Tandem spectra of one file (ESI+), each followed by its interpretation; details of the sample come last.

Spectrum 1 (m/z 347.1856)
* 119.086=145 C9H11+
* 135.080=142 C9H11O+
* 269.154=178 C18H21O2+
* 283.170=237 C19H23O2+
* 287.165=158 C18H23O3+
* 291.124=176
* 301.180=197 C19H25O3+
* 311.165=146 C20H23O3+
* 329.175=412 C20H25O4+
* 347.186=999 C20H27O5+ precursor
-> Composition C20H27O5+; not identified further. RT 486 s.

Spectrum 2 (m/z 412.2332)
* 299.164=618 C19H23O3+
* 317.175=612 C19H25O4+
* 331.191=542 C20H27O4+
* 345.170=769 C20H25O5+
* 359.186=653 C21H27O5+
* 363.143=706
* 363.181=652 C20H27O6+
* 377.159=761
* 377.196=999 C21H29O6+
* 395.170=642
-> Likely formula C21H30O7 ([M+NH4]+, ion C21H34NO7+). RT 492 s.

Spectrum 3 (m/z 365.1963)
* 107.086=322 C8H11+
* 159.117=342 C12H15+
* 217.123=336 C14H17O2+
* 269.154=320 C18H21O2+
* 301.180=523 C19H25O3+
* 319.191=331 C19H27O4+
* 329.175=394 C20H25O4+
* 347.186=999 C20H27O5+
* 348.189=350
* 365.196=562 C20H29O6+ precursor
-> Composition C20H29O6+; not identified further. RT 490 s.

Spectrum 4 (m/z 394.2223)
* 299.164=330 C19H23O3+
* 313.180=456 C20H25O3+
* 331.154=282 C19H23O5+
* 331.191=530 C20H27O4+
* 341.175=387 C21H25O4+
* 345.171=300 C20H25O5+
* 359.148=309
* 359.186=999 C21H27O5+
* 377.158=452
* 377.197=936 C21H29O6+
-> Likely formula C21H28O6 ([M+NH4]+, ion C21H32NO6+). RT 487 s.

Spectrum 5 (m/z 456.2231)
* 99.044=309 C5H7O2+
* 224.128=999 C12H18NO3+
* 329.138=287 C19H21O5+
* 361.165=393 C20H25O6+
* 379.177=282
* 389.156=441
* 389.203=282 C18H31NO8+•
* 407.168=382
* 421.177=452
* 439.195=300
-> Composition C22H34NO9+; not identified further. RT 487 s.

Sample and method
Source given for the study: environmental samples
Mass spectrometer: Q Exactive
Study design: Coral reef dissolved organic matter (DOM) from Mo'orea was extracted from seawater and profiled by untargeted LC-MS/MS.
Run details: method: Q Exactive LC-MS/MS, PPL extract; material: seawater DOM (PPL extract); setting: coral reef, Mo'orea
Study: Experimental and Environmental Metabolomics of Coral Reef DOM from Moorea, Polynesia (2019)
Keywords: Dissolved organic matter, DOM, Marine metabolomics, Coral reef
